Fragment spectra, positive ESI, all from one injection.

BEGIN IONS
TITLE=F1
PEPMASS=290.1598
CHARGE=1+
94.9385 22
123.0796 24 C8H11O+
127.0753 24 C7H11O2+
139.1117 38 C9H15O+
167.1066 24 C10H15O2+
169.0860 100 C9H13O3+
185.1173 41 C10H17O3+
227.1274 39 C12H19O4+ (loss of CH5NO2)
260.9773 23
END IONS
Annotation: Likely formula C13H20O6 ([M+NH4]+, ion C13H24NO6+). Confidence 0.81. Observed at 4.7 min. CE 30.

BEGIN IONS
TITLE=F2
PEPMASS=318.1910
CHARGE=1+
97.0650 100 C6H9O+
99.0442 84 C5H7O2+
101.0596 88 C5H9O2+
113.0593 67 C6H9O2+
115.0750 73 C6H11O2+
157.0858 59 C8H13O3+
169.0864 39 C9H13O3+
250.0248 32
END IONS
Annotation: Best ion formula, uncertain: C15H28NO6+. Confidence 0.87. Observed at 4.4 min. CE 30.

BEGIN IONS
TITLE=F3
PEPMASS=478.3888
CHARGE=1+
59.0602 13
88.1119 100 C5H14N+
105.1023 7
150.0152 7
240.1462 8
END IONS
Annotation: Composition C29H52NO4+; not identified further. Class: Steroids and steroid derivatives. Confidence 0.90. Observed at 4.6 min. CE 30.

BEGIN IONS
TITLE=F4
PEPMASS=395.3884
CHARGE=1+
69.0697 74 C5H9+
83.0858 57 C6H11+
95.0853 55 C7H11+
97.0636 46 C6H9O+
97.1011 82 C7H13+
109.1012 100 C8H13+
111.1169 84 C8H15+
123.1164 76 C9H15+
END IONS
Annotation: Composition C26H51O2+; not identified further. Confidence 0.98. Observed at 4.5 min. CE 30.

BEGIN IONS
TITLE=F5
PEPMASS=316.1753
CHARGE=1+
88.1120 70 C5H14N+
102.0909 65 C5H12NO+
216.1227 100 C10H18NO4+
END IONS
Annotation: Composition C15H26NO6+; not identified further. Confidence 0.94. Observed at 4.4 min. CE 30.

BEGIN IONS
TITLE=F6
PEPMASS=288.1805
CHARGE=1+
88.0757 41 C4H10NO+
97.0650 15 C6H9O+
106.0859 100 C4H12NO2+
284.2443 14
END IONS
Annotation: Composition C14H26NO5+; not identified further. Confidence 0.97. Observed at 4.6 min. CE 30.

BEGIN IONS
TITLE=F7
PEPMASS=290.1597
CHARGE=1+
139.1122 26 C9H15O+
169.0856 100 C9H13O3+
227.1275 27 C12H19O4+ (loss of CH5NO2)
273.1336 22 C13H21O6+ (loss of NH3)
END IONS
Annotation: Composition C13H24NO6+; not identified further. Confidence 0.98. Observed at 4.5 min. CE 30.

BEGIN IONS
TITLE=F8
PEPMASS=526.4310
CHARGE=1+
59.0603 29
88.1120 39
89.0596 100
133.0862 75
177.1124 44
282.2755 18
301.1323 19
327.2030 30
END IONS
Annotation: Composition C27H60NO8+; not identified further. Class: Organooxygen compounds. Confidence 0.99. Observed at 4.5 min. CE 30.

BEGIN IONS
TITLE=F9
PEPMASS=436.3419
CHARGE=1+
71.0857 17 C5H11+
136.9801 17
149.0230 100 C8H5O3+
296.8311 14
296.8766 15
END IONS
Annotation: Composition C26H46NO4+; not identified further. Class: Benzene and substituted derivatives. Confidence 0.98. Observed at 4.6 min. CE 30.
Ranked candidates for C26H42O4 [M+NH4]+: Dinonyl phthalate, CCCCCCCCCOC(=O)c1ccccc1C(=O)OCCCCCCCCC: 9%; Octyl decyl phthalate, CCCCCCCCCCOC(=O)c1ccccc1C(=O)OCCCCCCCC: 4%; 2-(6-ethylhexadecan-7-yloxycarbonyl)benzoic acid, CCCCCCCCCC(OC(=O)c1ccccc1C(=O)O)C(CC)CCCCC: 4%; not listed: 83%

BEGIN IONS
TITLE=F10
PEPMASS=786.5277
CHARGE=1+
184.0521 4
184.0731 100 C5H15NO4P+
END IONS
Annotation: Composition C42H77NO10P+; not identified further. Class: Glycerophospholipids. Confidence 0.95. Observed at 4.7 min. CE 30.

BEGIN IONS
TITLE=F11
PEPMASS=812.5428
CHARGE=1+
184.0731 100 C5H15NO4P+
END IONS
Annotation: Composition C44H79NO10P+; not identified further. Class: Glycerophospholipids. Confidence 0.97. Observed at 4.4 min. CE 30.

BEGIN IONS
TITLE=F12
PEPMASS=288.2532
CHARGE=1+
88.0755 51 C4H10NO+
96.9750 16
106.0861 100 C4H12NO2+
119.0276 16
212.0729 17
227.1998 25 C14H27O2+ (loss of C2H7NO)
END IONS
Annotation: Lauryl diethanolamide, CCCCCCCCCCCC(=O)N(CCO)CCO or a close isomer (C16H33NO3, [M+H]+). Class: Fatty Acyls. Confidence 0.97. Observed at 4.6 min. CE 30.
Ranked candidates for C16H33NO3 [M+H]+: Lauryl diethanolamide, CCCCCCCCCCCC(=O)N(CCO)CCO: 16%; not listed: 84%

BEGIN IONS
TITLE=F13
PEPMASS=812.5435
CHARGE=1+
86.0964 4 C5H12N+
184.0732 100 C5H15NO4P+
END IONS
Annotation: Composition C44H79NO10P+; not identified further. Class: Glycerophospholipids. Confidence 0.97. Observed at 4.7 min. CE 30.

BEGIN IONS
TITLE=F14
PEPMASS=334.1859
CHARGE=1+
69.0698 21 C5H9+
95.0853 26 C7H11+
97.0646 100 C6H9O+
99.0438 31 C5H7O2+
101.0596 60 C5H9O2+
109.0646 28 C7H9O+
111.0437 16 C6H7O2+
111.0803 29 C7H11O+
113.0594 69 C6H9O2+
115.0751 42 C6H11O2+
123.0802 26 C8H11O+
131.0701 38 C6H11O3+
149.0597 18 C9H9O2+
169.0856 28 C9H13O3+
END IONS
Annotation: Composition C15H28NO7+; not identified further. Confidence 0.98. Observed at 4.7 min. CE 30.

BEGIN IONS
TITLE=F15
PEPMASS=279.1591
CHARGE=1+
149.0231 100 C8H5O3+
END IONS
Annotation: Composition C16H23O4+; not identified further. Class: Benzene and substituted derivatives. Confidence 1.00. Observed at 4.5 min. CE 30.
Ranked candidates for C16H22O4 [M+H]+: Dibutyl phthalate, CCCCOC(=O)c1ccccc1C(=O)OCCCC: 32%; Diisobutyl phthalate, CC(C)COC(=O)c1ccccc1C(=O)OCC(C)C: 7%; Octyl hydrogen phthalate, CCCCCCCCOC(=O)c1ccccc1C(=O)O: 6%; not listed: 55%

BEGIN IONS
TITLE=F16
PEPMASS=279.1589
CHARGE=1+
149.0231 100 C8H5O3+
END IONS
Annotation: Composition C16H23O4+; not identified further. Class: Benzene and substituted derivatives. Confidence 1.00. Observed at 4.7 min. CE 30.
Ranked candidates for C16H22O4 [M+H]+: Dibutyl phthalate, CCCCOC(=O)c1ccccc1C(=O)OCCCC: 26%; Diisobutyl phthalate, CC(C)COC(=O)c1ccccc1C(=O)OCC(C)C: 11%; Octyl hydrogen phthalate, CCCCCCCCOC(=O)c1ccccc1C(=O)O: 9%; MEHP, CCCCC(CC)COC(=O)c1ccccc1C(=O)O: 4%; not listed: 50%

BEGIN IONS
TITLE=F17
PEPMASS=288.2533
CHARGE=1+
54.9152 17
84.9263 17
88.0754 44 C4H10NO+
97.0651 20 C6H9O+
99.0436 18 C5H7O2+
106.0861 100 C4H12NO2+
227.2007 28 C14H27O2+ (loss of C2H7NO)
288.2503 20 C16H34NO3+ precursor
END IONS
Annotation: Lauryl diethanolamide, CCCCCCCCCCCC(=O)N(CCO)CCO or a close isomer (C16H33NO3, [M+H]+). Class: Fatty Acyls. Confidence 0.95. Observed at 4.5 min. CE 30.
Ranked candidates for C16H33NO3 [M+H]+: Lauryl diethanolamide, CCCCCCCCCCCC(=O)N(CCO)CCO: 15%; not listed: 85%

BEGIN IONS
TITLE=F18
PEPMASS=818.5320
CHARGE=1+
184.0732 100 C5H15NO4P+
END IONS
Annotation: Lipid PC 38:8;O (C46H76NO9P, [M+H]+); chains and positions are not fixed. Confidence 0.94. Observed at 4.7 min. CE 30.

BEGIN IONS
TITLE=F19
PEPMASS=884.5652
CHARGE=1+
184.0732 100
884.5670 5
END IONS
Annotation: Unassigned. Observed at 4.4 min. CE 30.

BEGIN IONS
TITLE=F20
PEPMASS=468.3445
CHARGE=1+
57.0698 23 C4H9+
62.0599 100 C2H8NO+
71.0854 31 C5H11+
75.0439 71 C3H7O2+
85.1010 22 C6H13+
88.1119 47 C5H14N+
89.0595 45
98.9839 24 H4O4P+
133.0857 44
173.0208 24 C3H10O6P+
283.1749 26
327.3261 27 C21H43O2+
395.2572 20
425.3026 30 C21H46O6P+ (loss of C2H5N)
END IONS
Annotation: Composition C23H51NO6P+; not identified further. Class: Glycerophospholipids. Confidence 1.00. Observed at 4.7 min. CE 30.

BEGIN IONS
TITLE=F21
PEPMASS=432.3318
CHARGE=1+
59.0603 29
88.1118 100
99.0433 19 C5H7O2+
119.0859 21 C9H11+
121.0997 18
129.0287 18
159.0646 92 C7H11O4+
355.2867 45
413.0460 21
END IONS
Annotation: Composition C23H46NO6+; not identified further. Confidence 0.98. Observed at 4.7 min. CE 30.

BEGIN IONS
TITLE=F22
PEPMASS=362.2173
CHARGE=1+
59.0602 22
69.0698 19 C5H9+
71.0490 20 C4H7O+
74.0963 32
88.1118 46
95.0852 22 C7H11+
97.0645 81 C6H9O+
99.0438 100 C5H7O2+
101.0594 48 C5H9O2+
111.0801 35 C7H11O+
113.0594 60 C6H9O2+
115.0750 36 C6H11O2+
123.0804 35 C8H11O+
157.0861 20 C8H13O3+
END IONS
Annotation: Composition C17H32NO7+; not identified further. Confidence 0.98. Observed at 4.5 min. CE 30.

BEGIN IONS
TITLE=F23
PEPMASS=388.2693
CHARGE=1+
74.0966 20 C4H12N+
88.1118 100 C5H14N+
97.0651 22 C6H9O+
241.0801 18
263.1157 18
END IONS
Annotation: Composition C20H38NO6+; not identified further. Confidence 0.91. Observed at 4.5 min. CE 30.

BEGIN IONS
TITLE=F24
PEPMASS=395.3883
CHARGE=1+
69.0698 72 C5H9+
97.1009 71 C7H13+
109.1009 100 C8H13+
123.1171 77 C9H15+
151.1483 52 C11H19+
306.2843 49
367.8888 49
END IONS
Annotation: Composition C26H51O2+; not identified further. Confidence 0.99. Observed at 4.6 min. CE 30.

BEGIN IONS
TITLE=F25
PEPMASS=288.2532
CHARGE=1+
88.0755 56 C4H10NO+
93.0229 18
106.0855 100 C4H12NO2+
227.2006 22 C14H27O2+ (loss of C2H7NO)
288.2553 25 C16H34NO3+ precursor
END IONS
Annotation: Lauryl diethanolamide, CCCCCCCCCCCC(=O)N(CCO)CCO or a close isomer (C16H33NO3, [M+H]+). Class: Fatty Acyls. Confidence 0.99. Observed at 4.7 min. CE 30.
Ranked candidates for C16H33NO3 [M+H]+: Lauryl diethanolamide, CCCCCCCCCCCC(=O)N(CCO)CCO: 16%; not listed: 84%

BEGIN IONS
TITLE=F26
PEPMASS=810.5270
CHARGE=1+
184.0731 100 C5H15NO4P+
810.5356 4 C44H77NO10P+ precursor
END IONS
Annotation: Composition C44H77NO10P+; not identified further. Class: Glycerophospholipids. Confidence 0.98. Observed at 4.6 min. CE 30.
Ranked candidates: CCCCCC=CCC1C(=CC2OC2CCCC(=O)OC(COC(=O)CCCCCCCCCCCCCCC)COP(=O)([O-])OCC[N+](C)(C)C)C(=O)CC1O as [M+H-H2O]+: 7%; CCCCCC=CCC1C=CC(=O)C1=CC1OC1CCCC(=O)OC(COC(=O)CCCCCCCCCCCCCCC)COP(=O)(O)OCC[N+](C)(C)C as [M]+: 6%; not listed: 87%

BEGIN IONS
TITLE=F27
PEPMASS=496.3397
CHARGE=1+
62.0599 10 C2H8NO+
88.1120 15 C5H14N+
89.0598 49
133.0863 26
283.1736 16
293.9920 11
355.3206 100 C22H43O3+
417.9746 11
434.2202 10
449.5331 10
END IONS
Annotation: Composition C24H51NO7P+; not identified further. Class: Glycerophospholipids. Confidence 1.00. Observed at 4.4 min. CE 30.

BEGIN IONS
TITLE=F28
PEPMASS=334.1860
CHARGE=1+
57.0334 15 C3H5O+
59.0491 16 C3H7O+
69.0697 19 C5H9+
95.0852 25 C7H11+
97.0646 100 C6H9O+
99.0437 27 C5H7O2+
101.0594 51 C5H9O2+
109.0646 24 C7H9O+
111.0802 29 C7H11O+
113.0594 58 C6H9O2+
115.0752 35 C6H11O2+
123.0803 20 C8H11O+
131.0701 34 C6H11O3+
169.0859 29 C9H13O3+
END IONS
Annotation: Composition C15H28NO7+; not identified further. Confidence 0.98. Observed at 4.5 min. CE 30.

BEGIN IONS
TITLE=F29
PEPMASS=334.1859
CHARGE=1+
55.9736 28
57.0333 29 C3H5O+
57.0778 28
96.9320 32
97.0647 100 C6H9O+
101.0597 61 C5H9O2+
109.0644 31 C7H9O+
113.0599 81 C6H9O2+
115.0751 42 C6H11O2+
131.0701 35 C6H11O3+
219.1954 24 C12H27O3+
END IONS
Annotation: Composition C15H28NO7+; not identified further. Confidence 0.97. Observed at 4.6 min. CE 30.

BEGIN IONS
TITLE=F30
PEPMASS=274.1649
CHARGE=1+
57.9146 41
102.0926 45
113.0599 92 C6H9O2+
193.1226 100 C12H17O2+ (loss of CH7NO3)
211.1321 53 C12H19O3+ (loss of CH5NO2)
221.1166 69 C13H17O3+ (loss of 2 H2O + NH3)
239.1283 90 C13H19O4+ (loss of H2O + NH3)
257.1380 50 C13H21O5+ (loss of NH3)
END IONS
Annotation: Likely formula C13H20O5 ([M+NH4]+, ion C13H24NO5+). Confidence 0.97. Observed at 4.5 min. CE 30.

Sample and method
Organism or sample type: Caenorhabditis elegans
Instrument: Thermo Orbitrap ID-X Tribrid
Run details: material: whole worms (day 1 adults); medium: NGM plates with OP50, 51 mM NaCl; method: positive mode lipidomics, C18; time: day 1 adult; genotype: osm-8(dr170) mutant; sample source: C.Elegans tissue
Dataset: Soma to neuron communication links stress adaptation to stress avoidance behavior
